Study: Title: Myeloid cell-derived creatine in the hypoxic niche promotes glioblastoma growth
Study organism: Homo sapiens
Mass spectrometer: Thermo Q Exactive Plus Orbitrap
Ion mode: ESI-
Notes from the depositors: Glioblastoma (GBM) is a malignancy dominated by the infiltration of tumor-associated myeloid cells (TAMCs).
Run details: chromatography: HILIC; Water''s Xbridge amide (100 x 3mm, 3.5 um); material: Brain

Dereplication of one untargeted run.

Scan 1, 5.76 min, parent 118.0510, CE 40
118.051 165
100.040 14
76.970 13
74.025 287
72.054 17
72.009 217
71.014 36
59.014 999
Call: Main product ions: 74.025 C2H4NO2-, 72.009 C2H2NO2-, 59.014 C2H3O2-. Ion C4H8NO3-, likely [M-H]- of C4H9NO3; structure open. Likely class: Carboxylic acids and derivatives.
Structure candidates for C4H9NO3 [M-H]-, most likely first: threonine, CC(O)C(N)C(=O)O: 0.32; none of these: 0.68

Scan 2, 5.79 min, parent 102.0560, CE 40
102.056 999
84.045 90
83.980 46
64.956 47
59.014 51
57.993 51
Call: Main product ions: 84.045 C4H6NO-, 59.014 C2H3O2-, 57.993 CNO2-. Ion C4H8NO2-, likely [M-H]- of C4H9NO2; structure open.
Structure candidates for C4H9NO2 [M-H]-, most likely first: Dimethylglycine, CN(C)CC(=O)O: 0.30; none of these: 0.70

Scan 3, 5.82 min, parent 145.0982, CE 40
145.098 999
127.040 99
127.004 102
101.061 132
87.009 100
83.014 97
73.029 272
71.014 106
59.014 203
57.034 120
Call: Main product ions: 73.029 C3H5O2-, 59.014 C2H3O2-. Ion formula C6H13N2O2-; adduct and structure open.

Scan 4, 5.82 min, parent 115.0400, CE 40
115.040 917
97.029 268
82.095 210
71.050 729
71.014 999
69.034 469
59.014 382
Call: Assigned ions: 97.029 C5H5O2-, 71.050 C4H7O-, 71.014 C3H3O2-, 69.034 C4H5O-, 59.014 C2H3O2-. Ion formula C5H7O3-; adduct and structure open.

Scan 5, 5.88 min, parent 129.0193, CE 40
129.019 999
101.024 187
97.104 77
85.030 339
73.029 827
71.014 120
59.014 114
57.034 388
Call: Main product ions: 101.024 C4H5O3-, 85.030 C4H5O2-, 73.029 C3H5O2-, 71.014 C3H3O2-, 59.014 C2H3O2-, 57.034 C3H5O-. Ion formula C5H5O4-; adduct and structure open.

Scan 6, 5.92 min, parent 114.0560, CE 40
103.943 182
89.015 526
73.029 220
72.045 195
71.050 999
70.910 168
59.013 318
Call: Main product ions: 73.029 C3H5O2-, 72.045 C3H6NO-, 71.050 C4H7O-, 59.013 C2H3O2-. Ion formula C5H8NO2-; adduct and structure open.

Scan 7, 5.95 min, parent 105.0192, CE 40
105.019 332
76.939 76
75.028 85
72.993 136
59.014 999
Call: Fragment formulas: 72.993 C2HO3-, 59.014 C2H3O2-. Ion formula C3H5O4-; adduct and structure open. Likely class: Organooxygen compounds.

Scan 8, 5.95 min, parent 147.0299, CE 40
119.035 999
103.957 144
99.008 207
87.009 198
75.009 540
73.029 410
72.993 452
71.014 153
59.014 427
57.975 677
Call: Assigned ions: 119.035 C4H7O4-, 75.009 C2H3O3-. Ion formula C5H7O5-; adduct and structure open.

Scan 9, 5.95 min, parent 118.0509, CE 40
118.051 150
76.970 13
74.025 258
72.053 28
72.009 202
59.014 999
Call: Ion C4H8NO3-, likely [M-H]- of C4H9NO3; structure open. Likely class: Carboxylic acids and derivatives.
Structure candidates for C4H9NO3 [M-H]-, most likely first: threonine, CC(O)C(N)C(=O)O: 0.44; N-hydroxy-N-(2-hydroxyethyl)acetamide, CC(=O)N(O)CCO: 0.09; .gamma.-Amino-.beta.-hydroxybutyric acid, NCC(O)CC(=O)O: 0.08; N-ethoxy-N-hydroxyacetamide, CCON(O)C(C)=O: 0.08; N-hydroxy-N-(1-hydroxyethyl)acetamide, CC(=O)N(O)C(C)O: 0.05; none of these: 0.26

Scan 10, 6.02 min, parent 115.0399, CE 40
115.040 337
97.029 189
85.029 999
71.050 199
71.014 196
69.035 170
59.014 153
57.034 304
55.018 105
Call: Fragment formulas: 85.029 C4H5O2-, 71.050 C4H7O-, 71.014 C3H3O2-, 57.034 C3H5O-. Ion formula C5H7O3-; adduct and structure open.

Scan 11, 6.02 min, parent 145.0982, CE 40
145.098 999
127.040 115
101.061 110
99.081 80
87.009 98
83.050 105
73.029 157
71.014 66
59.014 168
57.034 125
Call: Fragments: 73.029 C3H5O2-, 59.014 C2H3O2-, 57.034 C3H5O-. Ion formula C6H13N2O2-; adduct and structure open.

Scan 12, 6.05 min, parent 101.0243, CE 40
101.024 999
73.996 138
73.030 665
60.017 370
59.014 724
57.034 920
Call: Main product ions: 73.030 C3H5O2-, 59.014 C2H3O2-, 57.034 C3H5O-. Ion formula C4H5O3-; adduct and structure open.

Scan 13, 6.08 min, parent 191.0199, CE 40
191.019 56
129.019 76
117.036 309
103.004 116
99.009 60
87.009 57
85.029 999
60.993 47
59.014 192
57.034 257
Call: Main product ions: 103.004 C3H3O4-, 85.029 C4H5O2-, 59.014 C2H3O2-, 57.034 C3H5O-. Ion C6H7O7-, likely [M-H]- of C6H8O7; structure open.
Structure candidates for C6H8O7 [M-H]-, most likely first: galactaro-1,5-lactone, O=C1OC(C(=O)O)C(O)C(O)C1O: 0.34; Glucaro-1,4-lactone, O=C1OC(C(O)C(=O)O)C(O)C1O: 0.20; none of these: 0.46

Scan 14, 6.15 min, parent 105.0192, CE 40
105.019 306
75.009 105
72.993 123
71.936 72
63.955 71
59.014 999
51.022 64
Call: Main product ions: 75.009 C2H3O3-, 72.993 C2HO3-, 59.014 C2H3O2-. Ion formula C3H5O4-; adduct and structure open.

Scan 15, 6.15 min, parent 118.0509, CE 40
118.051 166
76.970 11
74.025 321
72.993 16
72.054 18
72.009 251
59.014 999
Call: Ion C4H8NO3-, likely [M-H]- of C4H9NO3; structure open. Likely class: Carboxylic acids and derivatives.
Structure candidates for C4H9NO3 [M-H]-, most likely first: threonine, CC(O)C(N)C(=O)O: 0.33; none of these: 0.67

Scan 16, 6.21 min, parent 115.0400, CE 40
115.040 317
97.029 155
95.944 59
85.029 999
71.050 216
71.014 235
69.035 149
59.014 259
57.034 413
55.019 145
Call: Main product ions: 85.029 C4H5O2-, 71.014 C3H3O2-, 59.014 C2H3O2-, 57.034 C3H5O-. Ion formula C5H7O3-; adduct and structure open.

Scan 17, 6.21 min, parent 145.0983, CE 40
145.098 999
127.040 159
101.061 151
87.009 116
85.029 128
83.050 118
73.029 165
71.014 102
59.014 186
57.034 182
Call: Fragments: 73.029 C3H5O2-, 59.014 C2H3O2-, 57.034 C3H5O-. Ion formula C6H13N2O2-; adduct and structure open.

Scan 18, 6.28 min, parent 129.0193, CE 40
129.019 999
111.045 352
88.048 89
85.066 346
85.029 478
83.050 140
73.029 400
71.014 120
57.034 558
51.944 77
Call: Assigned ions: 85.029 C4H5O2-, 73.029 C3H5O2-, 71.014 C3H3O2-, 57.034 C3H5O-. Ion formula C5H5O4-; adduct and structure open.

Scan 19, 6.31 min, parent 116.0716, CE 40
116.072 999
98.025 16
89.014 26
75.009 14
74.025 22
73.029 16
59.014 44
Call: Main product ions: 74.025 C2H4NO2-, 59.014 C2H3O2-. Ion formula C5H10NO2-; adduct and structure open. Likely class: Carboxylic acids and derivatives.

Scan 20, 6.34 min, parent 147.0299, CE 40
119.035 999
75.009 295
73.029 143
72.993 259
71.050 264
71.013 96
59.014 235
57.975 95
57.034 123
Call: Ion formula C5H7O5-; adduct and structure open.

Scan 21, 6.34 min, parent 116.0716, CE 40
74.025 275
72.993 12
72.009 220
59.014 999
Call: Fragments: 74.025 C2H4NO2-, 72.009 C2H2NO2-, 59.014 C2H3O2-. Ion formula C5H10NO2-; adduct and structure open. Likely class: Carboxylic acids and derivatives.

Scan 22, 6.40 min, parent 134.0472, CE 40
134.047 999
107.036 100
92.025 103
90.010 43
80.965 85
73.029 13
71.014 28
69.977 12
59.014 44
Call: Peaks explained: 107.036 C4H3N4-, 92.025 C4H2N3-, 90.010 C4N3-. Ion formula C5H4N5-; adduct and structure open.

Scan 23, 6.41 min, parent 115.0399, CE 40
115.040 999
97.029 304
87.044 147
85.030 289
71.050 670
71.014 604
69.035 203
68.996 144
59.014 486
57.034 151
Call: Peaks explained: 97.029 C5H5O2-, 85.030 C4H5O2-, 71.050 C4H7O-, 71.014 C3H3O2-, 69.035 C4H5O-, 59.014 C2H3O2-. Ion formula C5H7O3-; adduct and structure open.

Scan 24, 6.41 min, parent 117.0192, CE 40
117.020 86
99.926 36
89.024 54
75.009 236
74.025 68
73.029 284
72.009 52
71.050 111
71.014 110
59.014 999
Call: Assigned ions: 73.029 C3H5O2-, 59.014 C2H3O2-. Ion formula C4H5O4-; adduct and structure open.

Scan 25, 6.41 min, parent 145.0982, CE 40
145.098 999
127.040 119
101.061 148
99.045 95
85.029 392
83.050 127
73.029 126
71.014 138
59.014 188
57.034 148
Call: Peaks explained: 101.061 C5H9O2-, 85.029 C4H5O2-, 59.014 C2H3O2-, 57.034 C3H5O-. Ion formula C6H13N2O2-; adduct and structure open.

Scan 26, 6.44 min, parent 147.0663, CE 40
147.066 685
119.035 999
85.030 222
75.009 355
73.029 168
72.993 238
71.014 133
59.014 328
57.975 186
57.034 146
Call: Peaks explained: 119.035 C4H7O4-, 75.009 C2H3O3-, 59.014 C2H3O2-. Ion formula C6H11O4-; adduct and structure open.

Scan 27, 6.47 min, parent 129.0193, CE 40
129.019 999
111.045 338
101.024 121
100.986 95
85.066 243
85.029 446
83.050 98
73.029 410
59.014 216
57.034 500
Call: Fragments: 101.024 C4H5O3-, 85.029 C4H5O2-, 73.029 C3H5O2-, 59.014 C2H3O2-, 57.034 C3H5O-. Ion formula C5H5O4-; adduct and structure open. Likely class: Keto acids and derivatives.

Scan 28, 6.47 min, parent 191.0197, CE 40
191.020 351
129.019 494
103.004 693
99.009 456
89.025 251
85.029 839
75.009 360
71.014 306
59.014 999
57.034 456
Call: Peaks explained: 103.004 C3H3O4-, 85.029 C4H5O2-, 59.014 C2H3O2-. Level 3: related to the [M-H-H2O]- ion of Gluconic acid, O=C(O)C(O)C(O)C(O)C(O)CO, with +O -H2 (+13.9793 Da). (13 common, 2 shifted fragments) That gives C6H7O7-. Suggests CH2 oxidized to a carbonyl. The scaffold is a hypothesis.

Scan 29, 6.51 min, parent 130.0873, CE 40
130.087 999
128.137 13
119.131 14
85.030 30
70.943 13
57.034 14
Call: Fragment formulas: 85.030 C4H5O2-, 57.034 C3H5O-. Ion formula C6H12NO2-; adduct and structure open.

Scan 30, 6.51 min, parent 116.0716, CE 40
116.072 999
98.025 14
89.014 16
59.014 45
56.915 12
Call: Ion formula C5H10NO2-; adduct and structure open.

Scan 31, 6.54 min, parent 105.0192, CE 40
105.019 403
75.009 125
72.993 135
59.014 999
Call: Main product ions: 75.009 C2H3O3-, 72.993 C2HO3-, 59.014 C2H3O2-. Ion formula C3H5O4-; adduct and structure open.

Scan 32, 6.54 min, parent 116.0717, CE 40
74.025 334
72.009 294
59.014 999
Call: Peaks explained: 74.025 C2H4NO2-, 72.009 C2H2NO2-, 59.014 C2H3O2-. Ion formula C5H10NO2-; adduct and structure open. Likely class: Carboxylic acids and derivatives.

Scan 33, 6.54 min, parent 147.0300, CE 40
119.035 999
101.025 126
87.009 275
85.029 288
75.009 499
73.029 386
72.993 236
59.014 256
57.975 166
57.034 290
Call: Fragment formulas: 119.035 C4H7O4-, 75.009 C2H3O3-, 73.029 C3H5O2-. Ion formula C5H7O5-; adduct and structure open.

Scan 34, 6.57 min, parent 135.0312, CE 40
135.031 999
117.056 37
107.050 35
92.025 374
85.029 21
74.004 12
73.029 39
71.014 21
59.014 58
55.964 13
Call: Ion formula C5H3N4O-; adduct and structure open.

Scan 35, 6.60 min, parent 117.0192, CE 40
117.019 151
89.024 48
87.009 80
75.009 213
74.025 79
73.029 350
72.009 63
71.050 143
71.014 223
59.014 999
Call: Fragments: 75.009 C2H3O3-, 73.029 C3H5O2-, 71.014 C3H3O2-, 59.014 C2H3O2-. Ion formula C4H5O4-; adduct and structure open.

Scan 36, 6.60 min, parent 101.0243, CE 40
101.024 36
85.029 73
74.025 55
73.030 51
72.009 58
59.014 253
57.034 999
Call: Ion formula C4H5O3-; adduct and structure open.

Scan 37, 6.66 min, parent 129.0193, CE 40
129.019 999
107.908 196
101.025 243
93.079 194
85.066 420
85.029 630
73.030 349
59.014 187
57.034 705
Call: Assigned ions: 85.029 C4H5O2-, 73.030 C3H5O2-, 57.034 C3H5O-. Ion formula C5H5O4-; adduct and structure open.

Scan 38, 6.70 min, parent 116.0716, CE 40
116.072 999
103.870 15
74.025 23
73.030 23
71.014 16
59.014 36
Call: Fragments: 74.025 C2H4NO2-, 73.030 C3H5O2-, 71.014 C3H3O2-, 59.014 C2H3O2-. Ion formula C5H10NO2-; adduct and structure open.
